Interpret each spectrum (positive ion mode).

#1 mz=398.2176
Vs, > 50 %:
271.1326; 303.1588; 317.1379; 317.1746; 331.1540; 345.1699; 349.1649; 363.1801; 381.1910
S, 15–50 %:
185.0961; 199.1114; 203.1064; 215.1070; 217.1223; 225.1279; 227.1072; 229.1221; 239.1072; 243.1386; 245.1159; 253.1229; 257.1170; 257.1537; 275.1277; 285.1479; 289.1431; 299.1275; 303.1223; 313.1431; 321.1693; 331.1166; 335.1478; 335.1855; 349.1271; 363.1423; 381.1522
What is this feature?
Ion C20H32NO7+, likely [M+NH4]+ of C20H28O7; structure open. Estimated probability 1.00. Retention time: 7.5 min.
Assigned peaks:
185.0961: C13H13O+
199.1114: C14H15O+ loss of C6H17NO6
203.1064: C13H15O2+ loss of C7H17NO5
215.1070: C14H15O2+ loss of C6H17NO5
217.1223: C14H17O2+ loss of C6H15NO5
253.1229: C17H17O2+ loss of C3H15NO5
257.1537: C17H21O2+ loss of C3H11NO5
271.1326: C17H19O3+ loss of C3H13NO4
285.1479: C18H21O3+ loss of C2H11NO4
289.1431: C17H21O4+ loss of C3H11NO3
299.1275: C18H19O4+ loss of C2H13NO3
303.1223: C17H19O5+ loss of C3H13NO2
303.1588: C18H23O4+ loss of C2H9NO3
313.1431: C19H21O4+ loss of CH11NO3
317.1379: C18H21O5+ loss of C2H11NO2
317.1746: C19H25O4+ loss of CH7NO3
321.1693: C18H25O5+ loss of C2H7NO2
331.1540: C19H23O5+ loss of CH9NO2
335.1478: C18H23O6+ loss of C2H9NO
335.1855: C19H27O5+ loss of CH5NO2
345.1699: C20H25O5+ loss of 2 H2O + NH3
349.1649: C19H25O6+ loss of CH7NO
363.1801: C20H27O6+ loss of H2O + NH3
381.1910: C20H29O7+ loss of NH3

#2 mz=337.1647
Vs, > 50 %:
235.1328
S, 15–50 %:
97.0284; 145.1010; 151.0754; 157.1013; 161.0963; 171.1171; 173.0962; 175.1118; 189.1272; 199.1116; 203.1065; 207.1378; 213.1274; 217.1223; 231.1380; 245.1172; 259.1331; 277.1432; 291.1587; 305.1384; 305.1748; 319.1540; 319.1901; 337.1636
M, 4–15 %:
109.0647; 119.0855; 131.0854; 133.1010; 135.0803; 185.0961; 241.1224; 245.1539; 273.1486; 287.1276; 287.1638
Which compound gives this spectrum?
The ion is C18H25O6+. Estimated probability 1.00. Retention time: 7.5 min.
Assigned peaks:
97.0284: C5H5O2+
109.0647: C7H9O+
119.0855: C9H11+
131.0854: C10H11+
133.1010: C10H13+
135.0803: C9H11O+
145.1010: C11H13+ loss of C7H12O6
151.0754: C9H11O2+ loss of C9H14O4
157.1013: C12H13+ loss of C6H12O6
161.0963: C11H13O+ loss of C7H12O5
171.1171: C13H15+ loss of C5H10O6
173.0962: C12H13O+ loss of C6H12O5
175.1118: C12H15O+ loss of C6H10O5
185.0961: C13H13O+ loss of C5H12O5
189.1272: C13H17O+ loss of C5H8O5
199.1116: C14H15O+ loss of C4H10O5
203.1065: C13H15O2+ loss of C5H10O4
207.1378: C13H19O2+ loss of C5H6O4
213.1274: C15H17O+ loss of C3H8O5
217.1223: C14H17O2+ loss of C4H8O4
231.1380: C15H19O2+ loss of C3H6O4
235.1328: C14H19O3+ loss of C4H6O3
241.1224: C16H17O2+ loss of C2H8O4
245.1172: C15H17O3+ loss of C3H8O3
245.1539: C16H21O2+ loss of C2H4O4
259.1331: C16H19O3+ loss of C2H6O3
273.1486: C17H21O3+ loss of CH2O2 + H2O
277.1432: C16H21O4+ loss of C2H4O2
287.1276: C17H19O4+ loss of CH6O2
291.1587: C17H23O4+ loss of CH2O2
305.1384: C17H21O5+ loss of CH4O
319.1540: C18H23O5+ loss of H2O
337.1636: C18H25O6+ (precursor)

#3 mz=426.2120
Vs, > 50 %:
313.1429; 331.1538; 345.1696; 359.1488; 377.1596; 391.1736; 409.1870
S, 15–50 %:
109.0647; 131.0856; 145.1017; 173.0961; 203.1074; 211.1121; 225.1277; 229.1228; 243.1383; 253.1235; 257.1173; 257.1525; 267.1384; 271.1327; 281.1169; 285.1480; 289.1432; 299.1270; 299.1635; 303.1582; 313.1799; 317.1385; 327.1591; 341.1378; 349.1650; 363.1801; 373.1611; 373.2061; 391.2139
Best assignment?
Ion C21H32NO8+, likely [M+NH4]+ of C21H28O8; structure open. Estimated probability 0.94. Retention time: 7.5 min.
Assigned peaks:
109.0647: C7H9O+
131.0856: C10H11+
145.1017: C11H13+
173.0961: C12H13O+
203.1074: C13H15O2+
211.1121: C15H15O+
225.1277: C16H17O+
229.1228: C15H17O2+ loss of C6H15NO6
243.1383: C16H19O2+ loss of C5H13NO6
267.1384: C18H19O2+ loss of C3H13NO6
281.1169: C18H17O3+ loss of C3H15NO5
285.1480: C18H21O3+ loss of C3H11NO5
289.1432: C17H21O4+ loss of C4H11NO4
299.1270: C18H19O4+ loss of C3H13NO4
299.1635: C19H23O3+ loss of C2H9NO5
303.1582: C18H23O4+ loss of C3H9NO4
313.1429: C19H21O4+ loss of C2H11NO4
313.1799: C20H25O3+ loss of CH7NO5
317.1385: C18H21O5+ loss of C3H11NO3
327.1591: C20H23O4+ loss of CH9NO4
331.1538: C19H23O5+ loss of C2H9NO3
341.1378: C20H21O5+ loss of CH11NO3
345.1696: C20H25O5+ loss of CH7NO3
349.1650: C19H25O6+ loss of C2H7NO2
359.1488: C20H23O6+ loss of CH9NO2
363.1801: C20H27O6+ loss of CH5NO2
377.1596: C20H25O7+ loss of CH7NO
391.1736: C21H27O7+ loss of H2O + NH3
409.1870: C21H29O8+ loss of NH3

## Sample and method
Source given for the study: environmental samples
Acquired on: Q Exactive
Material: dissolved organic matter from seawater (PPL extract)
Extract: solid phase extraction (PPL), methanol
Method: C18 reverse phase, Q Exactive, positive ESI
Dataset: Lab ETNP 2017 and 2018
